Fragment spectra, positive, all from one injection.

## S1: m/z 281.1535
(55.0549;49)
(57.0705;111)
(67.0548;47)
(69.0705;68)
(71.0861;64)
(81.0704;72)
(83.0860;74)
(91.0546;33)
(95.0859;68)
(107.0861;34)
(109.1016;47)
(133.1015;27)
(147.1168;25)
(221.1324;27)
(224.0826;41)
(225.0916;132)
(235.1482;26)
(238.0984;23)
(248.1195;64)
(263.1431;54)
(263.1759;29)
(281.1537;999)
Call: Ion formula C19H21O2+; adduct and structure open. Elutes at 620 s.
Fragment ions: 55.0549: C4H7+; 57.0705: C4H9+; 67.0548: C5H7+; 69.0705: C5H9+; 71.0861: C5H11+; 81.0704: C6H9+; 83.0860: C6H11+ (C13H10O2 lost); 91.0546: C7H7+ (C12H14O2 lost); 95.0859: C7H11+ (C12H10O2 lost); 107.0861: C8H11+ (C11H10O2 lost); 109.1016: C8H13+ (C11H8O2 lost); 133.1015: C10H13+ (C9H8O2 lost); 147.1168: C11H15+ (C8H6O2 lost); 221.1324: C17H17+ (C2H4O2 lost); 225.0916: C15H13O2+ (C4H8 lost); 235.1482: C18H19+ (CH2O2 lost); 238.0984: C16H14O2+•; 248.1195: C18H16O+•; 263.1431: C19H19O+ (H2O lost); 281.1537: C19H21O2+ precursor

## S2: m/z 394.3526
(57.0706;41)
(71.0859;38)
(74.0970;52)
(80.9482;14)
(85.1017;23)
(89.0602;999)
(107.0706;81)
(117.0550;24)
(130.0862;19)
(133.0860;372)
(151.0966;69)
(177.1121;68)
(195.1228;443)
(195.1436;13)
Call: Likely formula C21H44O5 ([M+NH4]+, ion C21H48NO5+). Elutes at 640 s.
Chance of each structure for C21H44O5 [M+NH4]+: 2-[2-[2-(2-tridecoxyethoxy)ethoxy]ethoxy]ethanol, CCCCCCCCCCCCCOCCOCCOCCOCCO, p=13%; 2-[2-[2-(2-tridecan-7-yloxyethoxy)ethoxy]ethoxy]ethanol, CCCCCCC(CCCCCC)OCCOCCOCCOCCO, p=6%; CCCCCCCCCCCC(C)OCCOCCOCCOCCO (in silico), p=4%; none of these, p=77%
Fragment ions: 57.0706: C4H9+; 107.0706: C4H11O3+; 151.0966: C6H15O4+; 195.1228: C8H19O5+ (C13H29N lost)

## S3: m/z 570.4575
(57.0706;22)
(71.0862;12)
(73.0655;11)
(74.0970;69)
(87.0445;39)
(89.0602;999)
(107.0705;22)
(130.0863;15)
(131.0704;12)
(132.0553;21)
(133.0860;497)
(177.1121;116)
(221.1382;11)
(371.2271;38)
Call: Likely formula C29H60O9 ([M+NH4]+, ion C29H64NO9+). Elutes at 635 s.
Chance of each structure for C29H60O9 [M+NH4]+: CCCCCCCCCCCC(C)OCCOCCOCCOCCOCCOCCOCCOCCO, p=26%; CCCCCCCCCCCCCOCCOCCOCCOCCOCCOCCOCCOCCO, p=14%; CCCCCCCCCCC(CC)OCCOCCOCCOCCOCCOCCOCCOCCO (in silico), p=4%; CCCCCCC(CCCCCC)OCCOCCOCCOCCOCCOCCOCCOCCO (in silico), p=3%; none of these, p=53%
Fragment ions: 89.0602: C4H9O2+; 133.0860: C6H13O3+; 177.1121: C8H17O4+

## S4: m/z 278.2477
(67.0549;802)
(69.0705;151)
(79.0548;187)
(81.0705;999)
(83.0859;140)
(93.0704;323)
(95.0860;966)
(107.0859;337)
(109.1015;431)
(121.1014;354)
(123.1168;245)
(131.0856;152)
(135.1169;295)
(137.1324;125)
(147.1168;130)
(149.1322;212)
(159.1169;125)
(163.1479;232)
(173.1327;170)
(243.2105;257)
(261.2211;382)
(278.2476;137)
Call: Ion formula C18H32NO+; adduct and structure open. Elutes at 632 s.
Fragment ions: 67.0549: C5H7+; 69.0705: C5H9+; 79.0548: C6H7+ (C12H25NO lost); 81.0705: C6H9+ (C12H23NO lost); 83.0859: C6H11+ (C12H21NO lost); 93.0704: C7H9+ (C11H23NO lost); 95.0860: C7H11+ (C11H21NO lost); 107.0859: C8H11+ (C10H21NO lost); 109.1015: C8H13+ (C10H19NO lost); 121.1014: C9H13+ (C9H19NO lost); 123.1168: C9H15+ (C9H17NO lost); 131.0856: C10H11+ (C8H21NO lost); 135.1169: C10H15+ (C8H17NO lost); 137.1324: C10H17+ (C8H15NO lost); 147.1168: C11H15+ (C7H17NO lost); 149.1322: C11H17+ (C7H15NO lost); 163.1479: C12H19+ (C6H13NO lost); 243.2105: C18H27+ (H2O + NH3 lost); 261.2211: C18H29O+ (NH3 lost); 278.2476: C18H32NO+ precursor

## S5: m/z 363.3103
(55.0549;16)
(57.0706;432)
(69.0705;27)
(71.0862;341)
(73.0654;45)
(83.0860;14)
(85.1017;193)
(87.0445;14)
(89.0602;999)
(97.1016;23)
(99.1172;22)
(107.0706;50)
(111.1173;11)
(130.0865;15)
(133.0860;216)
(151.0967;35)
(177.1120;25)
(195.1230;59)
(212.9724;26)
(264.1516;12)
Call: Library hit: 3,6,9,12-Tetraoxatetracosan-1-ol; C20H42O5; [M+H]+; CCCCCCCCCCCCOCCOCCOCCOCCO. Branching and double-bond position are not determined by this spectrum. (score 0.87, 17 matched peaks). Elutes at 631 s.
Fragment ions: 55.0549: C4H7+; 57.0706: C4H9+; 69.0705: C5H9+; 71.0862: C5H11+; 73.0654: C4H9O+; 83.0860: C6H11+; 85.1017: C6H13+; 87.0445: C4H7O2+; 97.1016: C7H13+; 99.1172: C7H15+; 107.0706: C4H11O3+; 111.1173: C8H15+; 151.0967: C6H15O4+; 195.1230: C8H19O5+ (C12H24 lost)

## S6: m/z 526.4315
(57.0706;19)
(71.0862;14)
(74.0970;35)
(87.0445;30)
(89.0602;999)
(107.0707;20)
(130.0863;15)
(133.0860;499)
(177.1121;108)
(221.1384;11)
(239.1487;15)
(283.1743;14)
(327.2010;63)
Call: Likely formula C27H56O8 ([M+NH4]+, ion C27H60NO8+). Class: Organooxygen compounds. Elutes at 636 s.
Chance of each structure for C27H56O8 [M+NH4]+: CCCCCCCCCCCCCOCCOCCOCCOCCOCCOCCOCCO, p=19%; CCCCCCCCCCCC(C)OCCOCCOCCOCCOCCOCCOCCO (in silico), p=10%; none of these, p=71%

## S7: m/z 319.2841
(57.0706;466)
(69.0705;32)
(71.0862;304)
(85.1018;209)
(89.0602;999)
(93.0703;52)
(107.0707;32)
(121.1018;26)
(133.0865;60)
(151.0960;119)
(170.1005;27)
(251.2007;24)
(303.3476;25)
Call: C18H38O4, seen as [M+H]+. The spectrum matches Triethylene Glycol Monododecyl Ether, C(COCCOCCO)OCCCCCCCCCCCC (MSI level 2). Chain, branch and double-bond positions are not determined. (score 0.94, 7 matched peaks). Elutes at 633 s.
Fragment ions: 57.0706: C4H9+; 69.0705: C5H9+; 71.0862: C5H11+; 85.1018: C6H13+; 151.0960: C6H15O4+ (C12H24 lost)

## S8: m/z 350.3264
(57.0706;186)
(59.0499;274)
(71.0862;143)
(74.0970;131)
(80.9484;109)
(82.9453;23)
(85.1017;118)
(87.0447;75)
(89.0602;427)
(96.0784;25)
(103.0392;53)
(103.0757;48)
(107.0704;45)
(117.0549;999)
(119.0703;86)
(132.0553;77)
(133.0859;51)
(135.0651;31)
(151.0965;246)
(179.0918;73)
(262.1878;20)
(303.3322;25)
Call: Likely formula C19H40O4 ([M+NH4]+, ion C19H44NO4+). Elutes at 641 s.
Chance of each structure for C19H40O4 [M+NH4]+: 2-[2-(2-tridecoxyethoxy)ethoxy]ethanol, CCCCCCCCCCCCCOCCOCCOCCO, p=48%; none of these, p=52%
Fragment ions: 57.0706: C4H9+; 59.0499: C3H7O+; 71.0862: C5H11+; 85.1017: C6H13+; 87.0447: C4H7O2+; 103.0392: C4H7O3+; 103.0757: C5H11O2+; 107.0704: C4H11O3+; 117.0549: C5H9O3+; 119.0703: C5H11O3+; 151.0965: C6H15O4+ (C13H29N lost)

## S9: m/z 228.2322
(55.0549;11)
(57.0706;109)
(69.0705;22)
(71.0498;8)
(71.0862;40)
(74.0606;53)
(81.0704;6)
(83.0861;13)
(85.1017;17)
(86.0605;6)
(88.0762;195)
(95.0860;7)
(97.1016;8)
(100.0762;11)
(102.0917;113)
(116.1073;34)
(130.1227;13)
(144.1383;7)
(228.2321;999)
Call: [M+H]+ of C14H29NO: Tetradecanamide, CCCCCCCCCCCCCC(N)=O, or an isomer much like it. Elutes at 618 s.
Chance of each structure for C14H29NO [M+H]+: Tetradecanamide, CCCCCCCCCCCCCC(N)=O, p=93%; none of these, p=7%
Fragment ions: 55.0549: C4H7+ (C10H23NO lost); 57.0706: C4H9+ (C10H21NO lost); 69.0705: C5H9+ (C9H21NO lost); 71.0498: C4H7O+ (C10H23N lost); 71.0862: C5H11+ (C9H19NO lost); 74.0606: C3H8NO+ (C11H22 lost); 83.0861: C6H11+ (C8H19NO lost); 85.1017: C6H13+ (C8H17NO lost); 88.0762: C4H10NO+ (C10H20 lost); 97.1016: C7H13+ (C7H17NO lost); 100.0762: C5H10NO+ (C9H20 lost); 102.0917: C5H12NO+ (C9H18 lost); 116.1073: C6H14NO+ (C8H16 lost); 130.1227: C7H16NO+ (C7H14 lost); 228.2321: C14H30NO+ precursor

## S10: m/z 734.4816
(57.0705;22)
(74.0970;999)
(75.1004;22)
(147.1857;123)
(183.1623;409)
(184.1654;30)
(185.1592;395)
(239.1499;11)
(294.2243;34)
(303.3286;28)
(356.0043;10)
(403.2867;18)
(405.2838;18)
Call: Not annotated. Elutes at 647 s.

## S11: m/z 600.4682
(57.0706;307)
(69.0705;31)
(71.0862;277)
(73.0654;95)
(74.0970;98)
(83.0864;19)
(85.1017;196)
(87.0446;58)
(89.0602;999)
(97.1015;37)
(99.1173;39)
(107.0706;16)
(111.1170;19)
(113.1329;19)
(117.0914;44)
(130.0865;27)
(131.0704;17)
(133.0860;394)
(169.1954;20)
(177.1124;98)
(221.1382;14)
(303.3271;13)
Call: Ion formula C30H66NO10+; adduct and structure open. Elutes at 626 s.
Fragment ions: 57.0706: C4H9+; 71.0862: C5H11+; 73.0654: C4H9O+; 85.1017: C6H13+; 87.0446: C4H7O2+; 89.0602: C4H9O2+; 117.0914: C6H13O2+; 133.0860: C6H13O3+; 177.1124: C8H17O4+

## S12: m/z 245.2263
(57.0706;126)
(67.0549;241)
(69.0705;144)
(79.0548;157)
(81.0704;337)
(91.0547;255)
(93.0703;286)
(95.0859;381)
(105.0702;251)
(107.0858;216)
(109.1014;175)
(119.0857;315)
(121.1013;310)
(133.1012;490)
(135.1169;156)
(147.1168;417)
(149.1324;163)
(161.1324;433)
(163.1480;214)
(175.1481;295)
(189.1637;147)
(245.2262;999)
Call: Ion formula C18H29+; adduct and structure open. Elutes at 634 s.
Fragment ions: 57.0706: C4H9+ (C14H20 lost); 67.0549: C5H7+ (C13H22 lost); 69.0705: C5H9+ (C13H20 lost); 79.0548: C6H7+ (C12H22 lost); 81.0704: C6H9+ (C12H20 lost); 91.0547: C7H7+ (C11H22 lost); 93.0703: C7H9+ (C11H20 lost); 95.0859: C7H11+ (C11H18 lost); 105.0702: C8H9+ (C10H20 lost); 107.0858: C8H11+ (C10H18 lost); 109.1014: C8H13+ (C10H16 lost); 119.0857: C9H11+ (C9H18 lost); 121.1013: C9H13+ (C9H16 lost); 133.1012: C10H13+ (C8H16 lost); 135.1169: C10H15+ (C8H14 lost); 147.1168: C11H15+ (C7H14 lost); 149.1324: C11H17+ (C7H12 lost); 161.1324: C12H17+ (C6H12 lost); 163.1480: C12H19+ (C6H10 lost); 175.1481: C13H19+ (C5H10 lost); 189.1637: C14H21+ (C4H8 lost); 245.2262: C18H29+ precursor

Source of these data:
Source given for the study: environmental samples
Acquired on: Q Exactive
Preparation in this study: PPL solid-phase extraction of seawater DOM; stored at -80 C for two months; untargeted LC-MS/MS in positive mode on Q Exactive.
Method: LC-MS/MS positive mode, Q Exactive
Title: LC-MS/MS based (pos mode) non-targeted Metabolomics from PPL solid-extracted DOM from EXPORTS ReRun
Keywords: dom, EXPORTS, Marine Metabolomics
